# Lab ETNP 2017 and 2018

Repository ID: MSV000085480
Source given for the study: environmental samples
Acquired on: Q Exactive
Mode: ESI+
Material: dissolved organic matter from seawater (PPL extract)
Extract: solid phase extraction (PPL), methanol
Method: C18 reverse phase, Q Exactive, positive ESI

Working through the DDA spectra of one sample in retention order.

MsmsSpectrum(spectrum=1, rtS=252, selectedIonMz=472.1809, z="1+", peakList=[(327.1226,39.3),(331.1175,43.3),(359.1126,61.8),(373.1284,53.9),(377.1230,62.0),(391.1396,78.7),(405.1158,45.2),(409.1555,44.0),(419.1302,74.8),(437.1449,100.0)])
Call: Ion formula C21H30NO11+; adduct and structure open.
Peak formulas, by exact mass: m/z 437.1449 C21H25O10+ (loss of H2O + NH3); m/z 409.1555 C16H27NO11+•; m/z 405.1158 C20H21O9+ (loss of CH9NO2); m/z 391.1396 C20H23O8+ (loss of CH7NO3); m/z 377.1230 C19H21O8+ (loss of C2H9NO3); m/z 373.1284 C20H21O7+ (loss of CH9NO4); m/z 359.1126 C19H19O7+; m/z 331.1175 C18H19O6+; m/z 327.1226 C19H19O5+

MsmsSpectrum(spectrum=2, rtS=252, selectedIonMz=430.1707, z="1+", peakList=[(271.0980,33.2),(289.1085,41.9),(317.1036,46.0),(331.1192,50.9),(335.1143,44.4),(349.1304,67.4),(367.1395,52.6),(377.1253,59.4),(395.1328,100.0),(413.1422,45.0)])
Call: Ion formula C19H28NO10+; adduct and structure open.
Peak formulas, by exact mass: m/z 413.1422 C19H25O10+ (loss of NH3); m/z 395.1328 C19H23O9+ (loss of H2O + NH3); m/z 367.1395 C18H23O8+ (loss of CH5NO2); m/z 335.1143 C17H19O7+ (loss of C2H9NO3); m/z 331.1192 C18H19O6+ (loss of CH9NO4); m/z 317.1036 C17H17O6+; m/z 289.1085 C16H17O5+; m/z 271.0980 C16H15O4+

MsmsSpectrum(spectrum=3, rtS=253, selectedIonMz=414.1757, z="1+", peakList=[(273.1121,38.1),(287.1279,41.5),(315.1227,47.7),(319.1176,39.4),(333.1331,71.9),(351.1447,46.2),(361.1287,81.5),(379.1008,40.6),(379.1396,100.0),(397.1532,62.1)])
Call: C19H28NO9+; most likely C19H24O9 as [M+NH4]+. No structure assigned.
Peak formulas, by exact mass: m/z 379.1396 C19H23O8+ (loss of H2O + NH3); m/z 361.1287 C19H21O7+ (loss of 2 H2O + NH3); m/z 351.1447 C18H23O7+ (loss of CH5NO2); m/z 333.1331 C18H21O6+ (loss of CH7NO3); m/z 319.1176 C17H19O6+ (loss of C2H9NO3); m/z 315.1227 C18H19O5+ (loss of CH9NO4); m/z 287.1279 C17H19O4+; m/z 273.1121 C16H17O4+

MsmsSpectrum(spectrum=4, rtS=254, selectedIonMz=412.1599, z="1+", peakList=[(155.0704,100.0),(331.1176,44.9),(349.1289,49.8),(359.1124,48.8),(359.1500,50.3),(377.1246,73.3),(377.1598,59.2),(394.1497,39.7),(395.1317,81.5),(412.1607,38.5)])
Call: Ion formula C19H26NO9+; adduct and structure open.
Peak formulas, by exact mass: m/z 412.1607 C19H26NO9+ (precursor); m/z 395.1317 C19H23O9+ (loss of NH3); m/z 394.1497 C19H24NO8+ (loss of H2O); m/z 377.1246 C19H21O8+ (loss of H2O + NH3); m/z 359.1124 C19H19O7+ (loss of 2 H2O + NH3); m/z 349.1289 C18H21O7+ (loss of CH5NO2); m/z 331.1176 C18H19O6+ (loss of CH7NO3); m/z 155.0704 C8H11O3+

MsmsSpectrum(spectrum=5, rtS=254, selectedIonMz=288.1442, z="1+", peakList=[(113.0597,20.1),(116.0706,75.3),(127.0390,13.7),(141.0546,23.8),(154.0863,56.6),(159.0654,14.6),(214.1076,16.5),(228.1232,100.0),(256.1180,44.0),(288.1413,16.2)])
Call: Ion formula C13H22NO6+; adduct and structure open. Likely class: Carboxylic acids and derivatives.
Peak formulas, by exact mass: m/z 288.1413 C13H22NO6+ (precursor); m/z 256.1180 C12H18NO5+ (loss of CH4O); m/z 228.1232 C11H18NO4+ (loss of C2H4O2); m/z 214.1076 C10H16NO4+ (loss of C3H6O2); m/z 159.0654 C7H11O4+; m/z 154.0863 C8H12NO2+; m/z 141.0546 C7H9O3+; m/z 127.0390 C6H7O3+; m/z 116.0706 C5H10NO2+; m/z 113.0597 C6H9O2+

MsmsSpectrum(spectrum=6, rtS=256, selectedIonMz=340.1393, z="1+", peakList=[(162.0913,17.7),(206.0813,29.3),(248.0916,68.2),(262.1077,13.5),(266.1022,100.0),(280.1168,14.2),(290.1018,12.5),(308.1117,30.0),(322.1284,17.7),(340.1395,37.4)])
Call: Ion formula C16H22NO7+; adduct and structure open.
Peak formulas, by exact mass: m/z 340.1395 C16H22NO7+ (precursor); m/z 322.1284 C16H20NO6+ (loss of H2O); m/z 308.1117 C15H18NO6+ (loss of CH4O); m/z 290.1018 C15H16NO5+ (loss of CH6O2); m/z 280.1168 C14H18NO5+ (loss of C2H4O2); m/z 266.1022 C13H16NO5+ (loss of C3H6O2); m/z 262.1077 C14H16NO4+ (loss of C2H6O3); m/z 248.0916 C13H14NO4+ (loss of C3H8O3); m/z 206.0813 C11H12NO3+; m/z 162.0913 C10H12NO+

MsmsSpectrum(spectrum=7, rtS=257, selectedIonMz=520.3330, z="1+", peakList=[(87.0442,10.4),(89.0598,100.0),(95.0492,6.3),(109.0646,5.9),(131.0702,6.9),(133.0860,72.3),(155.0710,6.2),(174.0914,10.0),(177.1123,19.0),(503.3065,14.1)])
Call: C22H46O12, [M+NH4]+: undecaethylene glycol or an isomer (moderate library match). C(COCCOCCOCCOCCO)OCCOCCOCCOCCOCCOCCO. Class: Organooxygen compounds.
Peak formulas, by exact mass: m/z 503.3065 C22H47O12+ (loss of NH3); m/z 177.1123 C8H17O4+; m/z 133.0860 C6H13O3+; m/z 131.0702 C6H11O3+; m/z 89.0598 C4H9O2+; m/z 87.0442 C4H7O2+

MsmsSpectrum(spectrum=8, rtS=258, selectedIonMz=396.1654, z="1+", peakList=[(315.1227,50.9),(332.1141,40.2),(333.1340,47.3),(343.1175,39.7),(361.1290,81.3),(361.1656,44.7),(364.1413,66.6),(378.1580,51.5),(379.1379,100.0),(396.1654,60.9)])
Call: Ion formula C19H26NO8+; adduct and structure open.
Peak formulas, by exact mass: m/z 396.1654 C19H26NO8+ (precursor); m/z 379.1379 C19H23O8+ (loss of NH3); m/z 361.1290 C19H21O7+ (loss of H2O + NH3); m/z 343.1175 C19H19O6+ (loss of 2 H2O + NH3); m/z 333.1340 C18H21O6+ (loss of CH5NO2); m/z 332.1141 C17H18NO6+ (loss of C2H8O2); m/z 315.1227 C18H19O5+ (loss of CH7NO3)

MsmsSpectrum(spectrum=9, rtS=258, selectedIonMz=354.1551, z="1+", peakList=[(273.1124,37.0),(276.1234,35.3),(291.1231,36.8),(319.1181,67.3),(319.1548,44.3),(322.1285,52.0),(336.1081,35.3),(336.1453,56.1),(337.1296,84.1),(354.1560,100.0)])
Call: Ion formula C17H24NO7+; adduct and structure open.
Peak formulas, by exact mass: m/z 354.1560 C17H24NO7+ (precursor); m/z 337.1296 C17H21O7+ (loss of NH3); m/z 336.1453 C17H22NO6+ (loss of H2O); m/z 322.1285 C16H20NO6+ (loss of CH4O); m/z 319.1181 C17H19O6+ (loss of H2O + NH3); m/z 291.1231 C16H19O5+ (loss of CH5NO2); m/z 276.1234 C15H18NO4+ (loss of C2H6O3); m/z 273.1124 C16H17O4+ (loss of CH7NO3)

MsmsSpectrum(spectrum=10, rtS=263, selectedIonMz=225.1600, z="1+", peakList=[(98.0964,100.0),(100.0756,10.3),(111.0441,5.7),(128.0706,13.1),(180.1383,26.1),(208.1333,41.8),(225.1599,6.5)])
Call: Ion formula C12H21N2O2+; adduct and structure open.
Peak formulas, by exact mass: m/z 225.1599 C12H21N2O2+ (precursor); m/z 208.1333 C12H18NO2+ (loss of NH3); m/z 180.1383 C11H18NO+ (loss of CH3NO); m/z 128.0706 C6H10NO2+ (loss of C6H11N); m/z 111.0441 C6H7O2+; m/z 100.0756 C5H10NO+; m/z 98.0964 C6H12N+

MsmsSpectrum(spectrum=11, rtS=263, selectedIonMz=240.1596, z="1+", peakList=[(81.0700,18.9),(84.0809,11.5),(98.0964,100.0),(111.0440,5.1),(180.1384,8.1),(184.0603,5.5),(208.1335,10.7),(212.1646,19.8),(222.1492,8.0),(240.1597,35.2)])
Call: Ion formula C13H22NO3+; adduct and structure open.
Peak formulas, by exact mass: m/z 240.1597 C13H22NO3+ (precursor); m/z 222.1492 C13H20NO2+ (loss of H2O); m/z 212.1646 C12H22NO2+ (loss of CO); m/z 208.1335 C12H18NO2+ (loss of CH4O); m/z 180.1384 C11H18NO+ (loss of C2H4O2); m/z 111.0440 C6H7O2+; m/z 98.0964 C6H12N+; m/z 84.0809 C5H10N+; m/z 81.0700 C6H9+

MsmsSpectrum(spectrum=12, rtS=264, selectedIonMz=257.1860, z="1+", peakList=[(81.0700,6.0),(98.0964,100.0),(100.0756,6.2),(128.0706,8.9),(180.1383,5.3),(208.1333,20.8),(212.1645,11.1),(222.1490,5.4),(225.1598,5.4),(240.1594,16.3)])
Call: C13H25N2O3+; most likely C13H24N2O3 as [M+H]+. No structure assigned.
Peak formulas, by exact mass: m/z 240.1594 C13H22NO3+ (loss of NH3); m/z 225.1598 C12H21N2O2+ (loss of CH4O); m/z 222.1490 C13H20NO2+ (loss of H2O + NH3); m/z 212.1645 C12H22NO2+ (loss of CH3NO); m/z 208.1333 C12H18NO2+ (loss of CH7NO); m/z 180.1383 C11H18NO+ (loss of C2H7NO2); m/z 128.0706 C6H10NO2+; m/z 100.0756 C5H10NO+; m/z 98.0964 C6H12N+; m/z 81.0700 C6H9+

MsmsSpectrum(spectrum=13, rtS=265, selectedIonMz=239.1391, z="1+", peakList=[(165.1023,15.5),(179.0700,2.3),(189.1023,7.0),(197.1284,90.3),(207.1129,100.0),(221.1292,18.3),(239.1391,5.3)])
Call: C12H19N2O3+; most likely C12H18N2O3 as [M+H]+. No structure assigned.
Peak formulas, by exact mass: m/z 239.1391 C12H19N2O3+ (precursor); m/z 221.1292 C12H17N2O2+ (loss of H2O); m/z 207.1129 C11H15N2O2+ (loss of CH4O); m/z 197.1284 C10H17N2O2+ (loss of C2H2O); m/z 189.1023 C11H13N2O+ (loss of CH6O2); m/z 165.1023 C9H13N2O+ (loss of C3H6O2)

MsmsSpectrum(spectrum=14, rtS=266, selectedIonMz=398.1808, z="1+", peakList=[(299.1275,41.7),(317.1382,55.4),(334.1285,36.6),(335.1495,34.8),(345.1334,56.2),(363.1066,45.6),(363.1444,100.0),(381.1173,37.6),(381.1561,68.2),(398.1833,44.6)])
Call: Ion formula C19H28NO8+; adduct and structure open.
Peak formulas, by exact mass: m/z 398.1833 C19H28NO8+ (precursor); m/z 381.1561 C19H25O8+ (loss of NH3); m/z 363.1444 C19H23O7+ (loss of H2O + NH3); m/z 345.1334 C19H21O6+ (loss of 2 H2O + NH3); m/z 335.1495 C18H23O6+ (loss of CH5NO2); m/z 334.1285 C17H20NO6+ (loss of C2H8O2); m/z 317.1382 C18H21O5+ (loss of CH7NO3); m/z 299.1275 C18H19O4+ (loss of CH9NO4)

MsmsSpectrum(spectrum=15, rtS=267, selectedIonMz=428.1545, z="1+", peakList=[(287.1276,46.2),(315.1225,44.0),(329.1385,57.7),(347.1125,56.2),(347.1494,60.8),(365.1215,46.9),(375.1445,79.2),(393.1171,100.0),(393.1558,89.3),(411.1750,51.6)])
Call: C19H26NO10+; most likely C19H22O10 as [M+NH4]+. No structure assigned.
Peak formulas, by exact mass: m/z 393.1171 C19H21O9+ (loss of H2O + NH3); m/z 365.1215 C18H21O8+ (loss of CH5NO2); m/z 347.1125 C18H19O7+ (loss of CH7NO3); m/z 315.1225 C18H19O5+; m/z 287.1276 C17H19O4+

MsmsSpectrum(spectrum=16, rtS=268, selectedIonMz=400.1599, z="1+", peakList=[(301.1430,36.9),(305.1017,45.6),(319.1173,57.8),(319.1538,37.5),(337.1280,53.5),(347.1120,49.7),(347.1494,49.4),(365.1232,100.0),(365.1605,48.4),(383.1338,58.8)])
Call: Ion formula C18H26NO9+; adduct and structure open.
Peak formulas, by exact mass: m/z 383.1338 C18H23O9+ (loss of NH3); m/z 365.1232 C18H21O8+ (loss of H2O + NH3); m/z 347.1120 C18H19O7+ (loss of 2 H2O + NH3); m/z 337.1280 C17H21O7+ (loss of CH5NO2); m/z 319.1173 C17H19O6+ (loss of CH7NO3); m/z 305.1017 C16H17O6+ (loss of C2H9NO3)

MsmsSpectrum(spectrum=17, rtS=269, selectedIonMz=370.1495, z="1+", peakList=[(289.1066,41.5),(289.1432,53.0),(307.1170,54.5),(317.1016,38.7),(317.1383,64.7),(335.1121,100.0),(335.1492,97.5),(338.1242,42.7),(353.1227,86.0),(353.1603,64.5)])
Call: Ion formula C17H24NO8+; adduct and structure open.
Peak formulas, by exact mass: m/z 353.1227 C17H21O8+ (loss of NH3); m/z 338.1242 C16H20NO7+ (loss of CH4O); m/z 335.1121 C17H19O7+ (loss of H2O + NH3); m/z 317.1016 C17H17O6+ (loss of 2 H2O + NH3); m/z 307.1170 C16H19O6+ (loss of CH5NO2); m/z 289.1066 C16H17O5+ (loss of CH7NO3)

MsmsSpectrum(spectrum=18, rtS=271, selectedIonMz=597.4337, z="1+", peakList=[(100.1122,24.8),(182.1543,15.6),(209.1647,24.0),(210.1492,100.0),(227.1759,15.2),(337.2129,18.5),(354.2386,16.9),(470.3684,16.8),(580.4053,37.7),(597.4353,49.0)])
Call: C30H57N6O6+; most likely C30H56N6O6 as [M+H]+. No structure assigned. Likely class: Fatty Acyls.
Possible structures for C30H56N6O6 [M+H]+ (probability): NC(=O)CCCCC(=O)NCCCCCCNC(=O)CCCCC(=O)NCCCCCCNC(=O)CCCCC(N)=O (in silico), p=0.14; other, p=0.86
Peak formulas, by exact mass: m/z 597.4353 C30H57N6O6+ (precursor); m/z 580.4053 C30H54N5O6+ (loss of NH3); m/z 470.3684 C24H48N5O4+; m/z 354.2386 C18H32N3O4+; m/z 337.2129 C18H29N2O4+; m/z 227.1759 C12H23N2O2+; m/z 210.1492 C12H20NO2+; m/z 209.1647 C12H21N2O+; m/z 182.1543 C11H20NO+; m/z 100.1122 C6H14N+

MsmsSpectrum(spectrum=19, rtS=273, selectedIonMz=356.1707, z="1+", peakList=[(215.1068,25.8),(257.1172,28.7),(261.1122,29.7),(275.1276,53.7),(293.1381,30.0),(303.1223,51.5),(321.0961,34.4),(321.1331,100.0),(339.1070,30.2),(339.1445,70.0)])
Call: Ion formula C17H26NO7+; adduct and structure open.
Peak formulas, by exact mass: m/z 339.1445 C17H23O7+ (loss of NH3); m/z 321.1331 C17H21O6+ (loss of H2O + NH3); m/z 303.1223 C17H19O5+ (loss of 2 H2O + NH3); m/z 293.1381 C16H21O5+ (loss of CH5NO2); m/z 275.1276 C16H19O4+ (loss of CH7NO3); m/z 261.1122 C15H17O4+ (loss of C2H9NO3); m/z 257.1172 C16H17O3+ (loss of CH9NO4); m/z 215.1068 C14H15O2+

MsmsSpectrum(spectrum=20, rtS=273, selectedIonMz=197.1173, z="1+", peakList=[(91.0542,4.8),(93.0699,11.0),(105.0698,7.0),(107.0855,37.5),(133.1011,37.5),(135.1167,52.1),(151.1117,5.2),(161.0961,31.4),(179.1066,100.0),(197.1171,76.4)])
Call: C11H16O3, seen as [M+H]+. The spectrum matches Loliolide, C1C(O)CC(C)(C)C2=CC(=O)OC12C (MSI level 2). (Organoheterocyclic compounds > Benzofurans).
Peak formulas, by exact mass: m/z 197.1171 C11H17O3+ (precursor); m/z 179.1066 C11H15O2+ (loss of H2O); m/z 161.0961 C11H13O+ (loss of 2 H2O); m/z 151.1117 C10H15O+ (loss of CH2O2); m/z 135.1167 C10H15+ (loss of CH2O3); m/z 133.1011 C10H13+ (loss of CH2O2 + H2O); m/z 107.0855 C8H11+ (loss of C3H6O3); m/z 105.0698 C8H9+ (loss of C3H8O3); m/z 93.0699 C7H9+; m/z 91.0542 C7H7+

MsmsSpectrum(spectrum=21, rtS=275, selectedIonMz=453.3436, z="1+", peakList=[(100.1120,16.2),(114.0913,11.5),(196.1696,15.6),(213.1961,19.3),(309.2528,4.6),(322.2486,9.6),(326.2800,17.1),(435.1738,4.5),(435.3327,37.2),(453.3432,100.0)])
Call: C24H45N4O4+; most likely C24H44N4O4 as [M+H]+. No structure assigned. Likely class: Lactams.
Possible structures for C24H44N4O4 [M+H]+ (probability): O=C1CCCCCNC(=O)CCCCCNC(=O)CCCCC(=O)NCCCCCCN1 (in silico), p=0.09; O=C1CCCCC(=O)NCCCCCCNC(=O)CCCCC(=O)NCCCCCCN1, p=0.08; O=C1CCCCCNC(=O)CCCCCNC(=O)CCCCCNC(=O)CCCCCN1, p=0.06; other, p=0.77
Peak formulas, by exact mass: m/z 453.3432 C24H45N4O4+ (precursor); m/z 435.3327 C24H43N4O3+ (loss of H2O); m/z 326.2800 C18H36N3O2+; m/z 322.2486 C18H32N3O2+; m/z 309.2528 C18H33N2O2+; m/z 213.1961 C12H25N2O+; m/z 196.1696 C12H22NO+; m/z 114.0913 C6H12NO+; m/z 100.1120 C6H14N+

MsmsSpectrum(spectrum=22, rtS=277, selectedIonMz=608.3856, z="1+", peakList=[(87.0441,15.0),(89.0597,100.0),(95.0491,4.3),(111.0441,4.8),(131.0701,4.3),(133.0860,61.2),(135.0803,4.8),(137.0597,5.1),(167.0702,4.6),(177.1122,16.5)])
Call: Best structure, with high confidence: HO-PEG13-OH, OCCOCCOCCOCCOCCOCCOCCOCCOCCOCCOCCOCCOCCO (C26H54O14, [M+NH4]+). Likely class: Organooxygen compounds.
Possible structures for C26H54O14 [M+NH4]+ (probability): HO-PEG13-OH, OCCOCCOCCOCCOCCOCCOCCOCCOCCOCCOCCOCCOCCO, p=0.94; other, p=0.06
Peak formulas, by exact mass: m/z 177.1122 C8H17O4+ (*CCOCCOCCOCCO); m/z 167.0702 C9H11O3+; m/z 137.0597 C8H9O2+; m/z 135.0803 C9H11O+; m/z 133.0860 C6H13O3+ (*CCOCCOCCO); m/z 131.0701 C6H11O3+; m/z 111.0441 C6H7O2+; m/z 95.0491 C6H7O+; m/z 89.0597 C4H9O2+ (*CCOCCO); m/z 87.0441 C4H7O2+

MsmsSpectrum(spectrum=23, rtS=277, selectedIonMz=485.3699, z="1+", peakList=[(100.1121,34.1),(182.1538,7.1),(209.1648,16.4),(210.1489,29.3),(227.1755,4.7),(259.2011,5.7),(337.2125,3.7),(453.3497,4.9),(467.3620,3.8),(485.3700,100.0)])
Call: C25H49N4O5+; most likely C25H48N4O5 as [M+H]+. No structure assigned.
Peak formulas, by exact mass: m/z 485.3700 C25H49N4O5+ (precursor); m/z 259.2011 C13H27N2O3+; m/z 227.1755 C12H23N2O2+; m/z 210.1489 C12H20NO2+; m/z 209.1648 C12H21N2O+; m/z 182.1538 C11H20NO+; m/z 100.1121 C6H14N+

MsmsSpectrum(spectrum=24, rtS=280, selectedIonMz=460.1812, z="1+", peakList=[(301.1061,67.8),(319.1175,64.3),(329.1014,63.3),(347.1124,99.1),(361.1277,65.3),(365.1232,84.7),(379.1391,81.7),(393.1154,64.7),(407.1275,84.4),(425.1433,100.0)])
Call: Ion formula C20H30NO11+; adduct and structure open.
Peak formulas, by exact mass: m/z 425.1433 C20H25O10+ (loss of H2O + NH3); m/z 379.1391 C19H23O8+ (loss of CH7NO3); m/z 365.1232 C18H21O8+ (loss of C2H9NO3); m/z 361.1277 C19H21O7+ (loss of CH9NO4); m/z 347.1124 C18H19O7+; m/z 329.1014 C18H17O6+; m/z 319.1175 C17H19O6+; m/z 301.1061 C17H17O5+

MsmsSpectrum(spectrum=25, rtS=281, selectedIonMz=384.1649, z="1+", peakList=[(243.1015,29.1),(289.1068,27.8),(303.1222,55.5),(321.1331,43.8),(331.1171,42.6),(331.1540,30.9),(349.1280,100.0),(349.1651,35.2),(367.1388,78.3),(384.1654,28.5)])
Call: Ion formula C18H26NO8+; adduct and structure open.
Peak formulas, by exact mass: m/z 384.1654 C18H26NO8+ (precursor); m/z 367.1388 C18H23O8+ (loss of NH3); m/z 349.1280 C18H21O7+ (loss of H2O + NH3); m/z 331.1171 C18H19O6+ (loss of 2 H2O + NH3); m/z 321.1331 C17H21O6+ (loss of CH5NO2); m/z 303.1222 C17H19O5+ (loss of CH7NO3); m/z 289.1068 C16H17O5+ (loss of C2H9NO3); m/z 243.1015 C15H15O3+

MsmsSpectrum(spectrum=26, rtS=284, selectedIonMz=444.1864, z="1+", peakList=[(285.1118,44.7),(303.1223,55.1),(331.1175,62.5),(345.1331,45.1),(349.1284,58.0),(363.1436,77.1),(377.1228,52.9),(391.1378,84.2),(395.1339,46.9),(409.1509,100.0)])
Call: Ion formula C20H30NO10+; adduct and structure open.
Peak formulas, by exact mass: m/z 409.1509 C20H25O9+ (loss of H2O + NH3); m/z 395.1339 C19H23O9+ (loss of CH7NO); m/z 391.1378 C20H23O8+ (loss of 2 H2O + NH3); m/z 377.1228 C19H21O8+ (loss of CH9NO2); m/z 363.1436 C19H23O7+ (loss of CH7NO3); m/z 349.1284 C18H21O7+ (loss of C2H9NO3); m/z 345.1331 C19H21O6+ (loss of CH9NO4); m/z 331.1175 C18H19O6+; m/z 303.1223 C17H19O5+; m/z 285.1118 C17H17O4+

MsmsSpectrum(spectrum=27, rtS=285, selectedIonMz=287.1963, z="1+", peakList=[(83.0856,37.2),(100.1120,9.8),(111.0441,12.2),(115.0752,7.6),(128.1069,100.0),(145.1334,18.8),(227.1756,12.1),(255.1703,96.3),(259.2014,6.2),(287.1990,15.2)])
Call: Ion formula C14H27N2O4+; adduct and structure open.
Peak formulas, by exact mass: m/z 287.1990 C14H27N2O4+ (precursor); m/z 259.2014 C13H27N2O3+ (loss of CO); m/z 255.1703 C13H23N2O3+ (loss of CH4O); m/z 227.1756 C12H23N2O2+ (loss of C2H4O2); m/z 145.1334 C7H17N2O+; m/z 128.1069 C7H14NO+; m/z 115.0752 C6H11O2+; m/z 111.0441 C6H7O2+; m/z 100.1120 C6H14N+; m/z 83.0856 C6H11+

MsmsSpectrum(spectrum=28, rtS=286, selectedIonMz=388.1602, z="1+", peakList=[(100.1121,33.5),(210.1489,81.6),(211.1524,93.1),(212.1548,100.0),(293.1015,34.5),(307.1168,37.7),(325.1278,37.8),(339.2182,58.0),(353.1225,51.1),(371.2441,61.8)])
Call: Ion formula C17H26NO9+; adduct and structure open.
Peak formulas, by exact mass: m/z 353.1225 C17H21O8+ (loss of H2O + NH3); m/z 325.1278 C16H21O7+ (loss of CH5NO2); m/z 307.1168 C16H19O6+ (loss of CH7NO3); m/z 293.1015 C15H17O6+ (loss of C2H9NO3); m/z 212.1548 C16H20+•; m/z 210.1489 C12H20NO2+

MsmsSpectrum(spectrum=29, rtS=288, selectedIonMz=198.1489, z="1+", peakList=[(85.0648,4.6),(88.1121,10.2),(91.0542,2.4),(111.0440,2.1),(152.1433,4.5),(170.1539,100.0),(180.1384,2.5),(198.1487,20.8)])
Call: Ion formula C11H20NO2+; adduct and structure open.
Peak formulas, by exact mass: m/z 198.1487 C11H20NO2+ (precursor); m/z 170.1539 C10H20NO+ (loss of CO); m/z 152.1433 C10H18N+ (loss of CH2O2); m/z 88.1121 C5H14N+; m/z 85.0648 C5H9O+

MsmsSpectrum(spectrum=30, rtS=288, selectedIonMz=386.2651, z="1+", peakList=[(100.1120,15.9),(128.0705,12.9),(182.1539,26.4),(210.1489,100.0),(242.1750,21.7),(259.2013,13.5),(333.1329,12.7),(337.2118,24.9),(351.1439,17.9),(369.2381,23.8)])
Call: C19H36N3O5+; most likely C19H35N3O5 as [M+H]+. No structure assigned.
Peak formulas, by exact mass: m/z 369.2381 C19H33N2O5+ (loss of NH3); m/z 337.2118 C18H29N2O4+ (loss of CH7NO); m/z 259.2013 C13H27N2O3+; m/z 242.1750 C13H24NO3+; m/z 210.1489 C12H20NO2+; m/z 182.1539 C11H20NO+; m/z 128.0705 C6H10NO2+; m/z 100.1120 C6H14N+
